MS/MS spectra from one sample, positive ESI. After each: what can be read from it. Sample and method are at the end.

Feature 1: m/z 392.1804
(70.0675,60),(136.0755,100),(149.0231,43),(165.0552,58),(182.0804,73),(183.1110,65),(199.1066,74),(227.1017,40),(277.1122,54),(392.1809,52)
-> Ion formula C19H26N3O6+; adduct and structure open. (p = 0.91). Retention 357 s.
Assigned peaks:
- 136.0755 C8H10NO+
- 149.0231 C8H5O3+
- 165.0552 C9H9O3+
- 182.0804 C9H12NO3+
- 227.1017 C10H15N2O4+
- 392.1809 C19H26N3O6+ (precursor)

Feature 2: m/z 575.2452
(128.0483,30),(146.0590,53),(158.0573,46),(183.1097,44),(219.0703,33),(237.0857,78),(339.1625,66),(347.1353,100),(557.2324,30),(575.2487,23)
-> No confident match or formula. Retention 358 s.

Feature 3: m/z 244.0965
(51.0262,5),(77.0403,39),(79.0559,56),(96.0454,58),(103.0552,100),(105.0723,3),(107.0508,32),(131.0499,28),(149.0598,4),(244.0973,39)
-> Ion formula C14H14NO3+; adduct and structure open. (p = 0.94). Retention 358 s.
Possible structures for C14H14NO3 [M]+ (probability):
- 30% 2-(3-hydroxypyridin-1-ium-1-yl)-3-phenylpropanoate, O=C(O)C(Cc1ccccc1)[n+]1cccc(O)c1
- 70% other
Assigned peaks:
- 96.0454 C5H6NO+
- 103.0552 C8H7+
- 131.0499 C9H7O+
- 149.0598 C9H9O2+ (C5H5NO lost)
- 244.0973 C14H14NO3+ (precursor)

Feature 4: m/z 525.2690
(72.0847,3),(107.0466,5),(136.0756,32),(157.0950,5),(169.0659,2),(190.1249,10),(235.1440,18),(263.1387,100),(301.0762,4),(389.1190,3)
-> Ion formula C28H37N4O6+; adduct and structure open. Class: Carboxylic acids and derivatives. (p = 1.00). Retention 360 s.
Assigned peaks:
- 136.0756 C8H10NO+
- 235.1440 C13H19N2O2+
- 263.1387 C14H19N2O3+

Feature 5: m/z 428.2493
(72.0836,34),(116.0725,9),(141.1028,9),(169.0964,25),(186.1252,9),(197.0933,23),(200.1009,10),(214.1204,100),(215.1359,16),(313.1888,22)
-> Likely formula C19H33N5O6 ([M+H]+, ion C19H34N5O6+). Class: Carboxylic acids and derivatives. (p = 0.99). Retention 362 s.
Possible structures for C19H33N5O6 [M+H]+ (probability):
- 10% CC(C)C(N)C(=O)NC(CC(N)=O)C(=O)NC(C(=O)N1CCCC1C(=O)O)C(C)C (in silico)
- 6% CC(C)C(NC(=O)C(N)CC(N)=O)C(=O)NC(C(=O)N1CCCC1C(=O)O)C(C)C (in silico)
- 84% other
Assigned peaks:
- 141.1028 C7H13N2O+
- 197.0933 C9H13N2O3+
- 313.1888 C14H25N4O4+

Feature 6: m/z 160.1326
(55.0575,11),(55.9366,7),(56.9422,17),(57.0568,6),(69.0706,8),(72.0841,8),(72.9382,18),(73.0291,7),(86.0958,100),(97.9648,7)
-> Ion formula C8H18NO2+; adduct and structure open. Class: Carboxylic acids and derivatives. (p = 1.00). Retention 364 s.
Assigned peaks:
- 69.0706 C5H9+ (C3H9NO2 lost)
- 73.0291 C3H5O2+ (C5H13N lost)
- 86.0958 C5H12N+ (C3H6O2 lost)

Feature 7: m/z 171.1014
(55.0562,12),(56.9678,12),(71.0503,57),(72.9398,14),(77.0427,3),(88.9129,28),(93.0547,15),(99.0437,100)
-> Ion formula C9H15O3+; adduct and structure open. (p = 0.98). Retention 367 s.
Assigned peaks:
- 71.0503 C4H7O+
- 93.0547 C3H9O3+ (C6H6 lost)
- 99.0437 C5H7O2+ (C4H8O lost)

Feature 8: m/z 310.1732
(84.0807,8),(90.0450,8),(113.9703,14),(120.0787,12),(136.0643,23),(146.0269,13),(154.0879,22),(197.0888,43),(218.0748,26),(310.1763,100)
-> Likely formula C13H25N3O4 ([M+Na]+, ion C13H25N3NaO4+). Class: Carboxylic acids and derivatives. This ion alone may not settle the call. (p = 0.92). Retention 373 s.
Assigned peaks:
- 84.0807 C5H10N+
- 120.0787 C6H11NNa+
- 136.0643 C7H8N2O+•
- 197.0888 C7H14N2NaO3+
- 310.1763 C13H25N3NaO4+ (precursor)

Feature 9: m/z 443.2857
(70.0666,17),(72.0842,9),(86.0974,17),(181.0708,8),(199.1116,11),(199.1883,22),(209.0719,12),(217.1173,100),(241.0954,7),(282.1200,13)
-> Likely formula C21H38N4O6 ([M+H]+, ion C21H39N4O6+). Class: Polypeptides. (p = 0.93). Retention 375 s.
Possible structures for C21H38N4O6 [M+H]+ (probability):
- 5% CCC(C)C(N)C(=O)NC(C(=O)N1CCCC1C(=O)NC(C(=O)O)C(C)O)C(C)CC (in silico)
- 4% CCC(C)C(NC(=O)C(N)CC(C)C)C(=O)N1CCCC1C(=O)NC(C(=O)O)C(C)O (in silico)
- 3% CCC(C)C(N)C(=O)NC(CC(C)C)C(=O)N1CCCC1C(=O)NC(C(=O)O)C(C)O (in silico)
- 88% other
Assigned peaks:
- 86.0974 C5H12N+
- 181.0708 C6H13O6+
- 199.1116 C14H15O+
- 209.0719 C13H9N2O+
- 217.1173 C9H17N2O4+
- 282.1200 C13H18N2O5+•

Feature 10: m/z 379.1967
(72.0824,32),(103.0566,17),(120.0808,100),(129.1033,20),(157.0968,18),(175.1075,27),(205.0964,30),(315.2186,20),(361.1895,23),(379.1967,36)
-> Likely formula C18H26N4O5 ([M+H]+, ion C18H27N4O5+). Class: Polypeptides. (p = 0.95). Retention 376 s.
Possible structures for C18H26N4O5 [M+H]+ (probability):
- 16% CC(C)C(NC(=O)CNC(=O)C(N)Cc1ccccc1)C(=O)NCC(=O)O (in silico)
- 84% other
Assigned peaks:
- 120.0808 C8H10N+
- 129.1033 C6H13N2O+
- 157.0968 C7H13N2O2+
- 175.1075 C7H15N2O3+
- 205.0964 C11H13N2O2+
- 361.1895 C18H25N4O4+ (H2O lost)
- 379.1967 C18H27N4O5+ (precursor)

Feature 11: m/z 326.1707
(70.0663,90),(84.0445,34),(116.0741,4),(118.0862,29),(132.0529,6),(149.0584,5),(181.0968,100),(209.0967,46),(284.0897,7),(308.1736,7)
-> Ion formula C15H24N3O5+; adduct and structure open. May be an in-source fragment. (p = 1.00). Retention 383 s.
Assigned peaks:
- 70.0663 C4H8N+
- 84.0445 C4H6NO+
- 118.0862 C5H12NO2+
- 181.0968 C9H13N2O2+

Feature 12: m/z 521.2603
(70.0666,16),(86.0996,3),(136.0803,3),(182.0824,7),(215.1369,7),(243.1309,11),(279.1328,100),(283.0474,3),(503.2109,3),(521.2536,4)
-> Likely formula C25H36N4O8 ([M+H]+, ion C25H37N4O8+). (p = 0.97). Retention 385 s.
Assigned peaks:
- 182.0824 C9H12NO3+
- 243.1309 C6H19N4O6+
- 279.1328 C14H19N2O4+

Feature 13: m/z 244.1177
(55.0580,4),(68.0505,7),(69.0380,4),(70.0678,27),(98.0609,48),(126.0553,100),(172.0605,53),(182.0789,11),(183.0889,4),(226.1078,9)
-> Ion formula C11H18NO5+; adduct and structure open. Class: Carboxylic acids and derivatives. (p = 1.00). Retention 391 s.
Assigned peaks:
- 68.0505 C4H6N+
- 98.0609 C5H8NO+
- 126.0553 C6H8NO2+
- 172.0605 C7H10NO4+ (C4H8O lost)
- 226.1078 C11H16NO4+ (H2O lost)

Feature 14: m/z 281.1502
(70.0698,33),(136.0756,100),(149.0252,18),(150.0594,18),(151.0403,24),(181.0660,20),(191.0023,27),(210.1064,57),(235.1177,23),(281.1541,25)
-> No annotation. Retention 397 s.

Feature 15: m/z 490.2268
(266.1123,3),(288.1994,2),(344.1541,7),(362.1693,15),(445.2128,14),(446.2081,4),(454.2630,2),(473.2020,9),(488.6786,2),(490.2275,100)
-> Likely formula C21H33N5O7 ([M+Na]+, ion C21H33N5NaO7+). Class: Polypeptides. This ion alone may not settle the call. (p = 0.93). Retention 398 s.
Assigned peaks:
- 288.1994 C10H27N5NaO3+
- 344.1541 C11H23N5NaO6+
- 473.2020 C21H30N4NaO7+ (NH3 lost)
- 490.2275 C21H33N5NaO7+ (precursor)

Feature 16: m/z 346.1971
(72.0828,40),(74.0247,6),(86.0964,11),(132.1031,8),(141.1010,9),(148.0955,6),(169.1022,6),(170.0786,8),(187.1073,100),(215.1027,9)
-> Likely formula C15H27N3O6 ([M+H]+, ion C15H28N3O6+). (p = 0.97). Retention 399 s.
Assigned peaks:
- 74.0247 C2H4NO2+
- 86.0964 C5H12N+
- 132.1031 C6H14NO2+
- 169.1022 C13H13+
- 170.0786 C3H12N3O5+
- 187.1073 C8H15N2O3+
- 215.1027 C9H15N2O4+

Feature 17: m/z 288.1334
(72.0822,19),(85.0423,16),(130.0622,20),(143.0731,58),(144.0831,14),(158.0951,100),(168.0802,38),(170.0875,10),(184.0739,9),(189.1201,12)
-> Ion formula C15H18N3O3+; adduct and structure open. Class: Carboxylic acids and derivatives. (p = 0.99). Retention 400 s.
Assigned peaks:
- 130.0622 C4H8N3O2+
- 143.0731 C10H9N+•
- 168.0802 C12H10N+

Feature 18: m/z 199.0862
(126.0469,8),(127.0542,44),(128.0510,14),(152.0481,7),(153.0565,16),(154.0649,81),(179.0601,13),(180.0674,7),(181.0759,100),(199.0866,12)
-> Ion formula C12H11N2O+; adduct and structure open. (p = 1.00). Retention 402 s.
Assigned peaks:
- 127.0542 C10H7+ (C2H4N2O lost)
- 153.0565 C11H7N+•
- 154.0649 C11H8N+ (CH3NO lost)
- 181.0759 C12H9N2+ (H2O lost)
- 199.0866 C12H11N2O+ (precursor)

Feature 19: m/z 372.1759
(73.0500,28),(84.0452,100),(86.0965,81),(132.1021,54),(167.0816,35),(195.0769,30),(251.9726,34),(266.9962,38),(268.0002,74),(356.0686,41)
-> Ion formula C16H26N3O7+; adduct and structure open. (p = 0.97). Retention 402 s.
Assigned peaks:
- 84.0452 C4H6NO+
- 86.0965 C5H12N+
- 132.1021 C6H14NO2+
- 167.0816 C8H11N2O2+
- 195.0769 C9H11N2O3+

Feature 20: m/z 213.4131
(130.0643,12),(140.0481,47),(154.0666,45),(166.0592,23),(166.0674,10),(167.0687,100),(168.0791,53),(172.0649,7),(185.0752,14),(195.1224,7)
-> Not annotated. Retention 405 s.

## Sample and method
Source given for the study: vinegar
Acquired on: Agilent 5977B,  TripleTOF5600
Material: commercial vinegar
Title: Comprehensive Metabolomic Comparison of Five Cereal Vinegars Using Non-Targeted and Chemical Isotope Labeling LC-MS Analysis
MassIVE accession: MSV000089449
